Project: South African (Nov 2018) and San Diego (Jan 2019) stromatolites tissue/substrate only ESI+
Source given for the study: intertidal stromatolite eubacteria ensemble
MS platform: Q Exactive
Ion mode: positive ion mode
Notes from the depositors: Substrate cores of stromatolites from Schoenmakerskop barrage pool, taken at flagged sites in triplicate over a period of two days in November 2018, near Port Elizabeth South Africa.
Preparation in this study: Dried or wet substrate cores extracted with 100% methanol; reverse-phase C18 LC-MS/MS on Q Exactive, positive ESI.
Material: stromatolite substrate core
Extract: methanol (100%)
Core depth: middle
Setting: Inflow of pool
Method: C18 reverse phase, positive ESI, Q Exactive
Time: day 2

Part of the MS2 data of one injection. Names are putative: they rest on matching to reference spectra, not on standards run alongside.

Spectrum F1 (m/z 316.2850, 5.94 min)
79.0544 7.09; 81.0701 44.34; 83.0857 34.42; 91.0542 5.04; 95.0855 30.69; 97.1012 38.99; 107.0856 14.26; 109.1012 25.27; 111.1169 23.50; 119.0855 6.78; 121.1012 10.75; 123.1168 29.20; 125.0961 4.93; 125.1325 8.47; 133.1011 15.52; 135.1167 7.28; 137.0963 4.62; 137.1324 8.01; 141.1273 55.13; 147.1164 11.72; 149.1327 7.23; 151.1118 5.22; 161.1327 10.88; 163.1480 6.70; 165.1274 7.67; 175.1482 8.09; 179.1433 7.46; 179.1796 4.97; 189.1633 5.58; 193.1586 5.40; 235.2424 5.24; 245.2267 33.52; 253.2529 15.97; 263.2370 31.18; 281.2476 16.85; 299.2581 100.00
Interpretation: The ion is C18H38NO3+.
Peak formulas, by exact mass: 79.0544 = C6H7+ | 81.0701 = C6H9+ | 83.0857 = C6H11+ | 91.0542 = C7H7+ | 95.0855 = C7H11+ | 97.1012 = C7H13+ | 107.0856 = C8H11+ | 109.1012 = C8H13+ | 111.1169 = C8H15+ | 119.0855 = C9H11+ (C9H27NO3 lost) | 121.1012 = C9H13+ (C9H25NO3 lost) | 123.1168 = C9H15+ (C9H23NO3 lost) | 125.0961 = C8H13O+ (C10H25NO2 lost) | 125.1325 = C9H17+ (C9H21NO3 lost) | 133.1011 = C10H13+ (C8H25NO3 lost) | 135.1167 = C10H15+ (C8H23NO3 lost) | 137.0963 = C9H13O+ (C9H25NO2 lost) | 137.1324 = C10H17+ (C8H21NO3 lost) | 141.1273 = C9H17O+ (C9H21NO2 lost) | 147.1164 = C11H15+ (C7H23NO3 lost) | 149.1327 = C11H17+ (C7H21NO3 lost) | 151.1118 = C10H15O+ (C8H23NO2 lost) | 161.1327 = C12H17+ (C6H21NO3 lost) | 163.1480 = C12H19+ (C6H19NO3 lost) | 165.1274 = C11H17O+ (C7H21NO2 lost) | 235.2424 = C17H31+ (CH7NO3 lost) | 245.2267 = C18H29+ (H9NO3 lost) | 253.2529 = C17H33O+ (CH5NO2 lost) | 263.2370 = C18H31O+ (2 H2O + NH3 lost) | 281.2476 = C18H33O2+ (H2O + NH3 lost) | 299.2581 = C18H35O3+ (NH3 lost)

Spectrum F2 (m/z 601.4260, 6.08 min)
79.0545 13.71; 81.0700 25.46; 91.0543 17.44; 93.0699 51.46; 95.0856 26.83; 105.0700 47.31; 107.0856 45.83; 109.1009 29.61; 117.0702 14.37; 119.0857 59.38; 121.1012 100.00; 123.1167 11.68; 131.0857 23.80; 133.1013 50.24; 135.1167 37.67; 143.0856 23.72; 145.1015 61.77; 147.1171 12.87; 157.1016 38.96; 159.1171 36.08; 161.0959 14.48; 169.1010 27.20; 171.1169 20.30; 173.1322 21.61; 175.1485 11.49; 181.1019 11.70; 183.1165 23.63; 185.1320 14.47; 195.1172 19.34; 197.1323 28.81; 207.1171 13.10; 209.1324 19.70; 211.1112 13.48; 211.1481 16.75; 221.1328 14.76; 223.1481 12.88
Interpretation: The ion is C40H57O4+.
Peak formulas, by exact mass: 79.0545 = C6H7+ | 81.0700 = C6H9+ | 91.0543 = C7H7+ | 93.0699 = C7H9+ | 95.0856 = C7H11+ | 105.0700 = C8H9+ | 107.0856 = C8H11+ | 109.1009 = C8H13+ | 117.0702 = C9H9+ | 119.0857 = C9H11+ | 121.1012 = C9H13+ | 123.1167 = C9H15+ | 131.0857 = C10H11+ | 133.1013 = C10H13+ | 135.1167 = C10H15+ | 143.0856 = C11H11+ | 145.1015 = C11H13+ | 147.1171 = C11H15+ | 157.1016 = C12H13+ | 159.1171 = C12H15+ | 161.0959 = C11H13O+ | 169.1010 = C13H13+ | 171.1169 = C13H15+ | 173.1322 = C13H17+ | 175.1485 = C13H19+ | 181.1019 = C14H13+ | 183.1165 = C14H15+ | 185.1320 = C14H17+ | 195.1172 = C15H15+ | 197.1323 = C15H17+ | 207.1171 = C16H15+ | 209.1324 = C16H17+ | 211.1112 = C15H15O+ | 211.1481 = C16H19+ | 221.1328 = C17H17+ | 223.1481 = C17H19+

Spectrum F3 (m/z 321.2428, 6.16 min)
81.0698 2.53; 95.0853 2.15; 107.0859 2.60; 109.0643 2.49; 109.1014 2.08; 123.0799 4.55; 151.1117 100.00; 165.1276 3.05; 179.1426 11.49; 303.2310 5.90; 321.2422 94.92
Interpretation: The ion is C20H33O3+.
Peak formulas, by exact mass: 123.0799 = C8H11O+ (C12H22O2 lost) | 151.1117 = C10H15O+ (C10H18O2 lost) | 179.1426 = C12H19O+ (C8H14O2 lost) | 303.2310 = C20H31O2+ (H2O lost) | 321.2422 = C20H33O3+ (precursor)

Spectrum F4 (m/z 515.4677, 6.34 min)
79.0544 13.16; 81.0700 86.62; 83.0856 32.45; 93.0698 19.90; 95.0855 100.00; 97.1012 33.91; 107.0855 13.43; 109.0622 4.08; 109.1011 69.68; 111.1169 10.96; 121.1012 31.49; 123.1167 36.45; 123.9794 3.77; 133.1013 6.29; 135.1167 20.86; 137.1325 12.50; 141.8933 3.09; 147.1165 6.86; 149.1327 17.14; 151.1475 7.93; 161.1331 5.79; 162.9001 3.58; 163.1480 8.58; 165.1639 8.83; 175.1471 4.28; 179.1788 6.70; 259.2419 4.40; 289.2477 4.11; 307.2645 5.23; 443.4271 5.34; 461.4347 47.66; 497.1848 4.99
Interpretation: C31H63O5+; most likely C31H62O5 as [M+H]+. No structure assigned.
Ranked candidates for C31H62O5 [M+H]+: 2-[2,2,3,3-tetrakis(2-hydroxyethyl)cyclohenicosyl]ethanol, OCCC1CCCCCCCCCCCCCCCCCCC(CCO)(CCO)C1(CCO)CCO: 0.13 | [2,2,3,3-tetrakis(hydroxymethyl)cyclohexacosyl]methanol, OCC1CCCCCCCCCCCCCCCCCCCCCCCC(CO)(CO)C1(CO)CO: 0.06 | none of these: 0.81
Peak formulas, by exact mass: 79.0544 = C6H7+ | 81.0700 = C6H9+ | 83.0856 = C6H11+ | 93.0698 = C7H9+ | 95.0855 = C7H11+ | 97.1012 = C7H13+ | 107.0855 = C8H11+ | 109.1011 = C8H13+ | 111.1169 = C8H15+ | 121.1012 = C9H13+ | 123.1167 = C9H15+ | 133.1013 = C10H13+ | 135.1167 = C10H15+ | 137.1325 = C10H17+ | 147.1165 = C11H15+ | 149.1327 = C11H17+ | 151.1475 = C11H19+ | 161.1331 = C12H17+ | 163.1480 = C12H19+ | 165.1639 = C12H21+ | 179.1788 = C13H23+ | 259.2419 = C19H31+ | 461.4347 = C31H57O2+ (3 H2O lost)

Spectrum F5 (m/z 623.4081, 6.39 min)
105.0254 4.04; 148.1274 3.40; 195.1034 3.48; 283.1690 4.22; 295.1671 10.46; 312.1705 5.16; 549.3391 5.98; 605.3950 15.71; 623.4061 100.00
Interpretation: C40H56NaO4+; most likely C40H56O4 as [M+Na]+. No structure assigned.
Ranked candidates for C40H56O4 [M+Na]+: 9'-cis-neoxanthin, CC(C=C=C1C(C)(C)CC(O)CC1(C)O)=CC=CC(C)=CC=CC=C(C)C=CC=C(C)C=CC12OC1(C)CC(O)CC2(C)C: 0.25 | none of these: 0.75
Peak formulas, by exact mass: 283.1690 = C19H23O2+ | 295.1671 = C18H24NaO2+ | 312.1705 = C18H25NaO3+• | 605.3950 = C40H54NaO3+ (H2O lost) | 623.4061 = C40H56NaO4+ (precursor)

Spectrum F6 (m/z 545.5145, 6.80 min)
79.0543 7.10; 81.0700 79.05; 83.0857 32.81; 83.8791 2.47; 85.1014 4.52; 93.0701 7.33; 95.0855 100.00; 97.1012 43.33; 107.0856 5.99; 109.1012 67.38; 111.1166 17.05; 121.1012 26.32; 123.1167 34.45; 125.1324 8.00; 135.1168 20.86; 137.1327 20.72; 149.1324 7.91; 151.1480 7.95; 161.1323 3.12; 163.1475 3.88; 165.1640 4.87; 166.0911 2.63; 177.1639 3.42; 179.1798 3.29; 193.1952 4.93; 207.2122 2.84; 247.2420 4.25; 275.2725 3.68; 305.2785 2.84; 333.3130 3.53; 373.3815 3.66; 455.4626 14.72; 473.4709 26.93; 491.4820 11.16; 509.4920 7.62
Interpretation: C33H69O5+; most likely C33H68O5 as [M+H]+. No structure assigned.
Peak formulas, by exact mass: 79.0543 = C6H7+ | 81.0700 = C6H9+ | 83.0857 = C6H11+ | 85.1014 = C6H13+ | 93.0701 = C7H9+ | 95.0855 = C7H11+ | 97.1012 = C7H13+ | 107.0856 = C8H11+ | 109.1012 = C8H13+ | 111.1166 = C8H15+ | 121.1012 = C9H13+ | 123.1167 = C9H15+ | 125.1324 = C9H17+ | 135.1168 = C10H15+ | 137.1327 = C10H17+ | 149.1324 = C11H17+ | 151.1480 = C11H19+ | 165.1640 = C12H21+ | 193.1952 = C14H25+ | 247.2420 = C18H31+ | 455.4626 = C33H59+ (H10O5 lost) | 473.4709 = C33H61O+ (H8O4 lost) | 491.4820 = C33H63O2+ (3 H2O lost) | 509.4920 = C33H65O3+ (2 H2O lost)

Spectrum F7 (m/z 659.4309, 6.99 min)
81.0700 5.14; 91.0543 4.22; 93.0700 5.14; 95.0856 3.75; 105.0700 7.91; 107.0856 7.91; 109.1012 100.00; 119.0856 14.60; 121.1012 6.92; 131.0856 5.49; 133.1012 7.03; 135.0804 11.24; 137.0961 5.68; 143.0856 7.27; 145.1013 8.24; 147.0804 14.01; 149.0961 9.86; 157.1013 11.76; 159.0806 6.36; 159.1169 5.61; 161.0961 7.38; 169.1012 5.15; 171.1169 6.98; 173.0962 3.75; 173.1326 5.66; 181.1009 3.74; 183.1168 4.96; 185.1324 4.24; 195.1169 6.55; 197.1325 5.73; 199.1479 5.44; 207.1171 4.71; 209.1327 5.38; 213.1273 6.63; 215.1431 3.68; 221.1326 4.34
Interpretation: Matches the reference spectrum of Fucoxanthin. Formula C42H58O6, ion [M+H]+, structure C1(C)(C)CC(OC(C)=O)CC(C)(O)C1=C=CC(C)=CC=CC(C)=CC=CC=C(C)C=CC=C(C)C(=O)CC12OC1(C)CC(O)CC2(C)C.
Peak formulas, by exact mass: 81.0700 = C6H9+ | 93.0700 = C7H9+ | 95.0856 = C7H11+ | 105.0700 = C8H9+ | 107.0856 = C8H11+ | 109.1012 = C8H13+ | 119.0856 = C9H11+ | 121.1012 = C9H13+ | 131.0856 = C10H11+ | 133.1012 = C10H13+ | 135.0804 = C9H11O+ | 137.0961 = C9H13O+ | 143.0856 = C11H11+ | 145.1013 = C11H13+ | 147.0804 = C10H11O+ | 149.0961 = C10H13O+ | 157.1013 = C12H13+ | 159.0806 = C11H11O+ | 159.1169 = C12H15+ | 161.0961 = C11H13O+ | 169.1012 = C13H13+ | 171.1169 = C13H15+ | 173.0962 = C12H13O+ | 173.1326 = C13H17+ | 183.1168 = C14H15+ | 185.1324 = C14H17+ | 195.1169 = C15H15+ | 197.1325 = C15H17+ | 199.1479 = C15H19+ | 207.1171 = C16H15+ | 209.1327 = C16H17+ | 213.1273 = C15H17O+ | 215.1431 = C15H19O+ | 221.1326 = C17H17+

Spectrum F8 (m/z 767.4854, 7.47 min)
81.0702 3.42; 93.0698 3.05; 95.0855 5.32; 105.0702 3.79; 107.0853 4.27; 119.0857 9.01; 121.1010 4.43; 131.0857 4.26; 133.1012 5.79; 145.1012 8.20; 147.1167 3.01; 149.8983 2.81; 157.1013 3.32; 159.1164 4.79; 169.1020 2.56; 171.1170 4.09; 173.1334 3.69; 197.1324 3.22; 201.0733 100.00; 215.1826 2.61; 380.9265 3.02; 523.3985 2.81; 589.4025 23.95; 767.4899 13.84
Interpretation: C47H68NaO7+; most likely C47H68O7 as [M+Na]+. No structure assigned.
Peak formulas, by exact mass: 95.0855 = C7H11+ | 107.0853 = C8H11+ | 119.0857 = C9H11+ | 121.1010 = C9H13+ | 131.0857 = C10H11+ | 133.1012 = C10H13+ | 145.1012 = C11H13+ | 159.1164 = C12H15+ | 171.1170 = C13H15+ | 201.0733 = C7H14NaO5+ | 589.4025 = C40H54NaO2+ (C7H14O5 lost) | 767.4899 = C47H68NaO7+ (precursor)
